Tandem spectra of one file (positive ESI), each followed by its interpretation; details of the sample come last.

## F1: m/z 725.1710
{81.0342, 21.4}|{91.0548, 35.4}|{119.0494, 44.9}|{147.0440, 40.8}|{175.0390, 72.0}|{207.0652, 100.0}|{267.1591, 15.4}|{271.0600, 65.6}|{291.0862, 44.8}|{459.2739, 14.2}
C35H33O17+ fits the precursor and fragments; [M+H]+ of C35H32O17. Structure not assigned. CE 27.5.
Peaks:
- 291.0862: C15H15O6+
- 271.0600: C15H11O5+
- 267.1591: C15H23O4+
- 207.0652: C11H11O4+
- 175.0390: C10H7O3+
- 147.0440: C9H7O2+
- 119.0494: C8H7O+
- 91.0548: C7H7+
- 81.0342: C5H5O+

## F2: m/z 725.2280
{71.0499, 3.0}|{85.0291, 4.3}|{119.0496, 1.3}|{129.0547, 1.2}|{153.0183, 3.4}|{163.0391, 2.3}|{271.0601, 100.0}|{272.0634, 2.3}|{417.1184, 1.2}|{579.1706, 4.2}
[M+H]+, C33H40O18, CC1OC(OCC2OC(Oc3cc(O)c4c(=O)cc(-c5ccc(O)cc5)oc4c3)C(OC3OC(C)C(O)C(O)C3O)C(O)C2O)C(O)C(O)C1O, Ligustroflavone [level 2] No standard was run, so an isomer is possible. (Phenylpropanoids and polyketides / Flavonoids). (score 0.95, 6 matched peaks). CE 27.5.
Peaks:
- 579.1706: C27H31O14+
- 271.0601: C15H11O5+
- 153.0183: C7H5O4+
- 129.0547: C6H9O3+
- 119.0496: C8H7O+
- 85.0291: C4H5O2+
- 71.0499: C4H7O+

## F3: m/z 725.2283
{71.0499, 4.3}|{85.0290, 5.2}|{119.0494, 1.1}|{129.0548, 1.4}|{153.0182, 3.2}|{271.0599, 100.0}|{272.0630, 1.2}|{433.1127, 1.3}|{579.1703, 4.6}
Neutral formula C33H40O18 ([M+H]+); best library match Ligustroflavone, SMILES CC1OC(OCC2OC(Oc3cc(O)c4c(=O)cc(-c5ccc(O)cc5)oc4c3)C(OC3OC(C)C(O)C(O)C3O)C(O)C2O)C(O)C(O)C1O. Regioisomers cannot be ruled out by MS2. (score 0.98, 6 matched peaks). CE 27.5.
Peaks:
- 579.1703: C27H31O14+
- 433.1127: C21H21O10+
- 271.0599: C15H11O5+
- 153.0182: C7H5O4+
- 129.0548: C6H9O3+
- 119.0494: C8H7O+
- 85.0290: C4H5O2+
- 71.0499: C4H7O+

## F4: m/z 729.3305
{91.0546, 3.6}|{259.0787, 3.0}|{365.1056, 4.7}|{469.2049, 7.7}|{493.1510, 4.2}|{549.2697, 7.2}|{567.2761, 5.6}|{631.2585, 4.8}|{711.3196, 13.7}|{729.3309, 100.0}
Ion C33H54NaO16+, likely [M+Na]+ of C33H54O16; structure open. Confidence 0.96. CE 27.5.
Peaks:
- 729.3309: C33H54NaO16+ precursor
- 711.3196: C33H52NaO15+ loss of H2O
- 469.2049: C21H34NaO10+
- 365.1056: C12H22NaO11+
- 259.0787: C9H16NaO7+
- 91.0546: C7H7+

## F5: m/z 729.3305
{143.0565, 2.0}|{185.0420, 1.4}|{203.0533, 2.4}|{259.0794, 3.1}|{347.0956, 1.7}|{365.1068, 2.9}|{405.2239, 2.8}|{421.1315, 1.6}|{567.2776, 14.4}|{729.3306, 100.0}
Ion C33H54NaO16+, likely [M+Na]+ of C33H54O16; structure open. Confidence 0.96. CE 27.5.
Peaks:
- 729.3306: C33H54NaO16+ precursor
- 567.2776: C27H44NaO11+
- 421.1315: C15H26NaO12+
- 405.2239: C21H34NaO6+
- 365.1068: C12H22NaO11+
- 347.0956: C12H20NaO10+
- 259.0794: C9H16NaO7+
- 203.0533: C6H12NaO6+
- 185.0420: C6H10NaO5+

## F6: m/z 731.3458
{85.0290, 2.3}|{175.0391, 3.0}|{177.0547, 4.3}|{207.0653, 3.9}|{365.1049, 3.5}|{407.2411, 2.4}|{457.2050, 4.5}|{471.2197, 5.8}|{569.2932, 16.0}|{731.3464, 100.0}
Ion C33H56NaO16+, likely [M+Na]+ of C33H56O16; structure open. Confidence 0.93. CE 27.5.
Peaks:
- 731.3464: C33H56NaO16+ precursor
- 569.2932: C27H46NaO11+
- 471.2197: C21H36NaO10+
- 457.2050: C20H34NaO10+
- 407.2411: C21H36NaO6+
- 365.1049: C12H22NaO11+
- 207.0653: C11H11O4+
- 177.0547: C10H9O3+
- 175.0391: C10H7O3+
- 85.0290: C4H5O2+

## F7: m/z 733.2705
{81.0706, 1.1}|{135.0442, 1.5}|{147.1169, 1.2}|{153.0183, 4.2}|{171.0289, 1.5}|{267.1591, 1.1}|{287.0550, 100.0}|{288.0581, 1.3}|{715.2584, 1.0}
Ion formula probably C36H45O16+. Confidence 0.71. CE 27.5.
Peaks:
- 287.0550: C15H11O6+
- 153.0183: C7H5O4+

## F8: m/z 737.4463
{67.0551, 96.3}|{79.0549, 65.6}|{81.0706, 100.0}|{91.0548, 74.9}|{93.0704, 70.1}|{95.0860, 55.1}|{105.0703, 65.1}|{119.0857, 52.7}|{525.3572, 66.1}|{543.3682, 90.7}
The ion is C40H65O12+. Confidence 0.95. CE 27.5.
Peaks:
- 543.3682: C33H51O6+
- 525.3572: C33H49O5+
- 119.0857: C9H11+
- 105.0703: C8H9+
- 95.0860: C7H11+
- 93.0704: C7H9+
- 91.0548: C7H7+
- 81.0706: C6H9+
- 79.0549: C6H7+
- 67.0551: C5H7+

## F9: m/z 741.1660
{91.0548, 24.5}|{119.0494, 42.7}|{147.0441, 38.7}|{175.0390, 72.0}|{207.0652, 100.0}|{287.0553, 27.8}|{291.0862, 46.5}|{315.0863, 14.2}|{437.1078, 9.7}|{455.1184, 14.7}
Ion C35H33O18+, likely [M+H]+ of C35H32O18; structure open. Likely class: Flavonoids. Confidence 0.98. CE 27.5.
Peaks:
- 455.1184: C20H23O12+
- 437.1078: C20H21O11+
- 315.0863: C17H15O6+
- 291.0862: C15H15O6+
- 287.0553: C15H11O6+
- 207.0652: C11H11O4+
- 175.0390: C10H7O3+
- 147.0441: C9H7O2+
- 119.0494: C8H7O+
- 91.0548: C7H7+
Possible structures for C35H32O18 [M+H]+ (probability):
- 18% COc1cc(C=CC(=O)OC2C(Oc3c(-c4ccc(O)cc4)oc4cc(O)cc(O)c4c3=O)OC(COC(=O)CC(=O)O)C(O)C2O)cc(OC)c1O (in silico)
- 82% none of these

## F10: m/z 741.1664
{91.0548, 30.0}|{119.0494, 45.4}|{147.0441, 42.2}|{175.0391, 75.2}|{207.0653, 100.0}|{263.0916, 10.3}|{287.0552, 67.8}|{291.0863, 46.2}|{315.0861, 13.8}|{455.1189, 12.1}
Ion C35H33O18+, likely [M+H]+ of C35H32O18; structure open. Likely class: Flavonoids. Confidence 0.98. CE 27.5.
Peaks:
- 455.1189: C20H23O12+
- 315.0861: C17H15O6+
- 291.0863: C15H15O6+
- 287.0552: C15H11O6+
- 263.0916: C14H15O5+
- 207.0653: C11H11O4+
- 175.0391: C10H7O3+
- 147.0441: C9H7O2+
- 119.0494: C8H7O+
- 91.0548: C7H7+
Possible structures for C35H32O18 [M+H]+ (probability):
- 18% COc1cc(C=CC(=O)OC2C(Oc3c(-c4ccc(O)cc4)oc4cc(O)cc(O)c4c3=O)OC(COC(=O)CC(=O)O)C(O)C2O)cc(OC)c1O (in silico)
- 82% none of these

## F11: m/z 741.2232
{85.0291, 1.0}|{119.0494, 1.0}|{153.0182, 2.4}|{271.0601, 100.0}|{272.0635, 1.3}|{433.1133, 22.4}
Ion C33H41O19+, likely [M+H]+ of C33H40O19; structure open. Confidence 0.97. CE 27.5.
Peaks:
- 433.1133: C21H21O10+
- 271.0601: C15H11O5+

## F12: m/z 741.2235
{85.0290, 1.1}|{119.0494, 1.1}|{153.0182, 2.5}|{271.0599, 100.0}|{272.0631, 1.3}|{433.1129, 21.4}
Ion C33H41O19+, likely [M+H]+ of C33H40O19; structure open. Confidence 0.97. CE 27.5.
Peaks:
- 433.1129: C21H21O10+
- 271.0599: C15H11O5+

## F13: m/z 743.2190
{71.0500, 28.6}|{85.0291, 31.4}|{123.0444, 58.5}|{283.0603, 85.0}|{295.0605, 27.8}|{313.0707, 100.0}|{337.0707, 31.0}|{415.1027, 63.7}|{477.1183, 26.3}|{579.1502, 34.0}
Ion C36H39O17+, likely [M+H]+ of C36H38O17; structure open. Likely class: Flavonoids. Confidence 1.00. CE 27.5.
Peaks:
- 579.1502: C30H27O12+
- 477.1183: C26H21O9+
- 415.1027: C21H19O9+
- 337.0707: C19H13O6+
- 313.0707: C17H13O6+
- 295.0605: C17H11O5+
- 283.0603: C16H11O5+
- 123.0444: C7H7O2+
- 85.0291: C4H5O2+
- 71.0500: C4H7O+

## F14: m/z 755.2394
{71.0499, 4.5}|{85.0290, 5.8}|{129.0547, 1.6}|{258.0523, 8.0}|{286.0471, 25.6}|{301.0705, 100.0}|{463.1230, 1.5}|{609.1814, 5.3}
Neutral formula C34H42O19 ([M+H]+); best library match Oxytroflavoside G, SMILES C1(OC2C(Oc3c(-c4ccc(O)cc4)oc4cc(OC)cc(O)c4c3=O)OC(COC3OC(C)C(O)C(O)C3O)C(O)C2O)OC(C)C(O)C(O)C1O. Could also be Catharticin (COc1cc(O)c2c(=O)c(OC3OC(COC4OC(C)C(O)C(OC5OC(C)C(O)C(O)C5O)C4O)C(O)C(O)C3O)c(-c3ccc(O)cc3)oc2c1). Belongs to Phenylpropanoids and polyketides / Flavonoids. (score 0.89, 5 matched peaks). CE 27.5.
Peaks:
- 301.0705: C16H13O6+
- 286.0471: C15H10O6+•
- 85.0290: C4H5O2+
- 71.0499: C4H7O+

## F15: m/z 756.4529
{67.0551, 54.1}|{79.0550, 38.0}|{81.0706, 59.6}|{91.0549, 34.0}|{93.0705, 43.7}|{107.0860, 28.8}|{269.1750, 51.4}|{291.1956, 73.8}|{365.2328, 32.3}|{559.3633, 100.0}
Ion C39H66NO13+, likely [M+NH4]+ of C39H62O13; structure open. Confidence 0.94. CE 27.5.
Peaks:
- 559.3633: C33H51O7+
- 365.2328: C21H33O5+
- 291.1956: C18H27O3+
- 269.1750: C15H25O4+
- 107.0860: C8H11+
- 93.0705: C7H9+
- 91.0549: C7H7+
- 81.0706: C6H9+
- 79.0550: C6H7+
- 67.0551: C5H7+

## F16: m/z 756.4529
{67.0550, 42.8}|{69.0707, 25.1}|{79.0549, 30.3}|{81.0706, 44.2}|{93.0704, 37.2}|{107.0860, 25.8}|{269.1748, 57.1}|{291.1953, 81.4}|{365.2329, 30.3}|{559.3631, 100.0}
Ion C39H66NO13+, likely [M+NH4]+ of C39H62O13; structure open. Confidence 0.94. CE 27.5.
Peaks:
- 559.3631: C33H51O7+
- 365.2329: C21H33O5+
- 291.1953: C18H27O3+
- 269.1748: C15H25O4+
- 107.0860: C8H11+
- 93.0704: C7H9+
- 81.0706: C6H9+
- 79.0549: C6H7+
- 69.0707: C5H9+
- 67.0550: C5H7+

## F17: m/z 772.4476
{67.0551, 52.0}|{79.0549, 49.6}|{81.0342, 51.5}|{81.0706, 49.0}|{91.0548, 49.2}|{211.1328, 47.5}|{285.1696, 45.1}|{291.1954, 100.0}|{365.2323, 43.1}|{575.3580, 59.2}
Ion C39H66NO14+, likely [M+NH4]+ of C39H62O14; structure open. Confidence 0.94. CE 27.5.
Peaks:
- 575.3580: C33H51O8+
- 365.2323: C21H33O5+
- 291.1954: C18H27O3+
- 285.1696: C15H25O5+
- 211.1328: C12H19O3+
- 91.0548: C7H7+
- 81.0706: C6H9+
- 81.0342: C5H5O+
- 79.0549: C6H7+
- 67.0551: C5H7+

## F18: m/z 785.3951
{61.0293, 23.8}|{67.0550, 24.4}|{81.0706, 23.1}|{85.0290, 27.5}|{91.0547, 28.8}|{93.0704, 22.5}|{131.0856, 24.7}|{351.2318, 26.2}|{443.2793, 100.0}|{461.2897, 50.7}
The ion is C39H61O16+. Confidence 0.99. CE 27.5.
Peaks:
- 461.2897: C27H41O6+
- 443.2793: C27H39O5+
- 351.2318: C24H31O2+
- 131.0856: C10H11+
- 93.0704: C7H9+
- 91.0547: C7H7+
- 85.0290: C4H5O2+
- 81.0706: C6H9+
- 67.0550: C5H7+
- 61.0293: C2H5O2+

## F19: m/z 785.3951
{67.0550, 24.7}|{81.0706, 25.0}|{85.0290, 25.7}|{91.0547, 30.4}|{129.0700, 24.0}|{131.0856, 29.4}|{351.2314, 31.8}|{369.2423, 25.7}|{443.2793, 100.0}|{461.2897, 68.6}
The ion is C39H61O16+. Confidence 0.99. CE 27.5.
Peaks:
- 461.2897: C27H41O6+
- 443.2793: C27H39O5+
- 369.2423: C24H33O3+
- 351.2314: C24H31O2+
- 131.0856: C10H11+
- 129.0700: C10H9+
- 91.0547: C7H7+
- 85.0290: C4H5O2+
- 81.0706: C6H9+
- 67.0550: C5H7+

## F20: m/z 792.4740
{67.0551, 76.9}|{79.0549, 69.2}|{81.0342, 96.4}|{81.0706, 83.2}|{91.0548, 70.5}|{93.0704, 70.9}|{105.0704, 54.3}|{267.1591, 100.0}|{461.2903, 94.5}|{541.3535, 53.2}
Ion C39H70NO15+, likely [M+NH4]+ of C39H66O15; structure open. Confidence 0.92. CE 27.5.
Peaks:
- 267.1591: C15H23O4+
- 105.0704: C8H9+
- 93.0704: C7H9+
- 91.0548: C7H7+
- 81.0706: C6H9+
- 81.0342: C5H5O+
- 79.0549: C6H7+
- 67.0551: C5H7+

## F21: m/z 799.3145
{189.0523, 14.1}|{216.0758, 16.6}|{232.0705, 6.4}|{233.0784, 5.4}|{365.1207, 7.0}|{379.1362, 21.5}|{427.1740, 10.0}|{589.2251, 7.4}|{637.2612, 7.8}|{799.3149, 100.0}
Ion C39H52NaO16+, likely [M+Na]+ of C39H52O16; structure open. Likely class: Lignan glycosides. Confidence 0.97. CE 27.5.
Peaks:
- 799.3149: C39H52NaO16+ precursor
- 637.2612: C33H42NaO11+
- 589.2251: C28H38NaO12+
- 427.1740: C22H28NaO7+
- 379.1362: C17H24NaO8+
- 365.1207: C16H22NaO8+
- 233.0784: C11H14NaO4+
- 232.0705: C11H13NaO4+•
- 216.0758: C11H13NaO3+•
- 189.0523: C9H10NaO3+

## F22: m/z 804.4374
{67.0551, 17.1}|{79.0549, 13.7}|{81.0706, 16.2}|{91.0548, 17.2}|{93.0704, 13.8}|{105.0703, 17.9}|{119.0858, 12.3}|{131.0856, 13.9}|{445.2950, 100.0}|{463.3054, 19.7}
Ion C39H66NO16+, likely [M+NH4]+ of C39H62O16; structure open. Confidence 0.96. CE 27.5.
Peaks:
- 463.3054: C27H43O6+
- 445.2950: C27H41O5+
- 131.0856: C10H11+
- 119.0858: C9H11+
- 105.0703: C8H9+
- 93.0704: C7H9+
- 91.0548: C7H7+
- 81.0706: C6H9+
- 79.0549: C6H7+
- 67.0551: C5H7+

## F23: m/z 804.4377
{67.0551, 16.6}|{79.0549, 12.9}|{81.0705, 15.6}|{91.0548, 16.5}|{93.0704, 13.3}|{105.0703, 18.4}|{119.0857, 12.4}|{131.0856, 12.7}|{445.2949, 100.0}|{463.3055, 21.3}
Ion C39H66NO16+, likely [M+NH4]+ of C39H62O16; structure open. Confidence 0.96. CE 27.5.
Peaks:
- 463.3055: C27H43O6+
- 445.2949: C27H41O5+
- 131.0856: C10H11+
- 119.0857: C9H11+
- 105.0703: C8H9+
- 93.0704: C7H9+
- 91.0548: C7H7+
- 81.0705: C6H9+
- 79.0549: C6H7+
- 67.0551: C5H7+

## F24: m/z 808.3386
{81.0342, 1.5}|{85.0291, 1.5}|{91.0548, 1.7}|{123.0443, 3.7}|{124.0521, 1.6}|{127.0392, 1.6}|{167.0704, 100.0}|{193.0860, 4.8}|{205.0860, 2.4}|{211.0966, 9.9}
Ion C39H54NO17+, likely [M+NH4]+ of C39H50O17; structure open. Likely class: Lignan glycosides. Confidence 0.96. CE 27.5.
Peaks:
- 211.0966: C11H15O4+
- 193.0860: C11H13O3+
- 167.0704: C9H11O3+

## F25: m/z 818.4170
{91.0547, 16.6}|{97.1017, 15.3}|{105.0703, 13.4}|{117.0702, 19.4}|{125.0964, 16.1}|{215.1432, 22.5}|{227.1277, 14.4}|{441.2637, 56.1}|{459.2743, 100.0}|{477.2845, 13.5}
Ion C39H64NO17+, likely [M+NH4]+ of C39H60O17; structure open. Confidence 0.95. CE 27.5.
Peaks:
- 477.2845: C27H41O7+
- 459.2743: C27H39O6+
- 441.2637: C27H37O5+
- 227.1277: C12H19O4+
- 215.1432: C15H19O+
- 125.0964: C8H13O+
- 117.0702: C9H9+
- 105.0703: C8H9+
- 97.1017: C7H13+
- 91.0547: C7H7+

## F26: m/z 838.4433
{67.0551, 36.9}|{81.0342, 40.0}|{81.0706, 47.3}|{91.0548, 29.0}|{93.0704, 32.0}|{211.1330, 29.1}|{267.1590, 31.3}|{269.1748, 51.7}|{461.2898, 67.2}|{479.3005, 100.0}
Ion C39H68NO18+, likely [M+NH4]+ of C39H64O18; structure open. Confidence 0.93. CE 27.5.
Peaks:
- 479.3005: C27H43O7+
- 461.2898: C27H41O6+
- 269.1748: C15H25O4+
- 267.1590: C15H23O4+
- 211.1330: C12H19O3+
- 93.0704: C7H9+
- 91.0548: C7H7+
- 81.0706: C6H9+
- 81.0342: C5H5O+
- 67.0551: C5H7+

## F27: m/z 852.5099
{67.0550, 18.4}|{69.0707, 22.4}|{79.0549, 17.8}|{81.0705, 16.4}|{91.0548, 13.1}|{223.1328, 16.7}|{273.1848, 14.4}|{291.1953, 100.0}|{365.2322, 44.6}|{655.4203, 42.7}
Ion C45H74NO14+, likely [M+NH4]+ of C45H70O14; structure open. Confidence 0.92. CE 27.5.
Peaks:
- 655.4203: C39H59O8+
- 365.2322: C21H33O5+
- 291.1953: C18H27O3+
- 273.1848: C18H25O2+
- 223.1328: C13H19O3+
- 91.0548: C7H7+
- 81.0705: C6H9+
- 79.0549: C6H7+
- 69.0707: C5H9+
- 67.0550: C5H7+

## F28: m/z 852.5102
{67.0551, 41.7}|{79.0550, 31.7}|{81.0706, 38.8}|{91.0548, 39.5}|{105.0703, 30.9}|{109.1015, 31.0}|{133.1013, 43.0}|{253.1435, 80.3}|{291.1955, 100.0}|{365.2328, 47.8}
Ion C45H74NO14+, likely [M+NH4]+ of C45H70O14; structure open. Confidence 0.93. CE 27.5.
Peaks:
- 365.2328: C21H33O5+
- 291.1955: C18H27O3+
- 253.1435: C14H21O4+
- 133.1013: C10H13+
- 109.1015: C8H13+
- 105.0703: C8H9+
- 91.0548: C7H7+
- 81.0706: C6H9+
- 79.0550: C6H7+
- 67.0551: C5H7+

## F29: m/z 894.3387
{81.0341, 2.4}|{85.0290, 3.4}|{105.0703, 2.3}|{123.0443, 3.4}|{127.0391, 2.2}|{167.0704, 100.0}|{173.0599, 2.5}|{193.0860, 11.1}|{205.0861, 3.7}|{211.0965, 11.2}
Ion C42H56NO20+, likely [M+NH4]+ of C42H52O20; structure open. Likely class: Lignan glycosides. Confidence 0.92. CE 27.5.
Peaks:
- 211.0965: C11H15O4+
- 193.0860: C11H13O3+
- 167.0704: C9H11O3+

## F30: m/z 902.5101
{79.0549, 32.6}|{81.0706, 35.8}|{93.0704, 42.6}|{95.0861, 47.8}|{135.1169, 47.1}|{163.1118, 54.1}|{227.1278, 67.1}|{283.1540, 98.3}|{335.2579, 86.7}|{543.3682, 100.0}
Ion C45H76NO17+, likely [M+NH4]+ of C45H72O17; structure open. Confidence 0.93. CE 27.5.
Peaks:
- 543.3682: C33H51O6+
- 335.2579: C21H35O3+
- 283.1540: C15H23O5+
- 227.1278: C12H19O4+
- 163.1118: C11H15O+
- 135.1169: C10H15+
- 95.0861: C7H11+
- 93.0704: C7H9+
- 81.0706: C6H9+
- 79.0549: C6H7+

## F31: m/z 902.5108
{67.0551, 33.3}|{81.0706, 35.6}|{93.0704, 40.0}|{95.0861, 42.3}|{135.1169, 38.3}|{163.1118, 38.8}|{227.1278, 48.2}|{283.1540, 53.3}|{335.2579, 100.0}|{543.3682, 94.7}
Ion C45H76NO17+, likely [M+NH4]+ of C45H72O17; structure open. Confidence 0.94. CE 27.5.
Peaks:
- 543.3682: C33H51O6+
- 335.2579: C21H35O3+
- 283.1540: C15H23O5+
- 227.1278: C12H19O4+
- 163.1118: C11H15O+
- 135.1169: C10H15+
- 95.0861: C7H11+
- 93.0704: C7H9+
- 81.0706: C6H9+
- 67.0551: C5H7+

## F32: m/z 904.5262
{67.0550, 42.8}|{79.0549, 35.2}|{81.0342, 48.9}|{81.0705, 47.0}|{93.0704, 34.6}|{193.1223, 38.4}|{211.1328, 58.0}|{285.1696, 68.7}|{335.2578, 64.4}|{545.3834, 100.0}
Ion C45H78NO17+, likely [M+NH4]+ of C45H74O17; structure open. Confidence 0.97. CE 27.5.
Peaks:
- 545.3834: C33H53O6+
- 335.2578: C21H35O3+
- 285.1696: C15H25O5+
- 211.1328: C12H19O3+
- 193.1223: C12H17O2+
- 93.0704: C7H9+
- 81.0705: C6H9+
- 81.0342: C5H5O+
- 79.0549: C6H7+
- 67.0550: C5H7+

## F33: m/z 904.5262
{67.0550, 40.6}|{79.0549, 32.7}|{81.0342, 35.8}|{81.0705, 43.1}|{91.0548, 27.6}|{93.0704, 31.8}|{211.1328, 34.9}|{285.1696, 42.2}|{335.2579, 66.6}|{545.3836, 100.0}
Ion C45H78NO17+, likely [M+NH4]+ of C45H74O17; structure open. Confidence 0.97. CE 27.5.
Peaks:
- 545.3836: C33H53O6+
- 335.2579: C21H35O3+
- 285.1696: C15H25O5+
- 211.1328: C12H19O3+
- 93.0704: C7H9+
- 91.0548: C7H7+
- 81.0705: C6H9+
- 81.0342: C5H5O+
- 79.0549: C6H7+
- 67.0550: C5H7+

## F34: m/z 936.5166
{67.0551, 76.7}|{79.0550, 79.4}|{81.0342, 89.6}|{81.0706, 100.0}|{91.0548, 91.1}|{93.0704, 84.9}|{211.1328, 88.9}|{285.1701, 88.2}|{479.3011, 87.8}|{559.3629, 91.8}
Ion C45H78NO19+, likely [M+NH4]+ of C45H74O19; structure open. Confidence 0.93. CE 27.5.
Peaks:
- 559.3629: C33H51O7+
- 479.3011: C27H43O7+
- 285.1701: C15H25O5+
- 211.1328: C12H19O3+
- 93.0704: C7H9+
- 91.0548: C7H7+
- 81.0706: C6H9+
- 81.0342: C5H5O+
- 79.0550: C6H7+
- 67.0551: C5H7+

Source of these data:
Organism listed for the study: Wisteria sinensis
Mass spectrometer: Q Exactive
Dataset: Reference metabolome of Wisteria sinensis, several tissues, redundant spectra removed
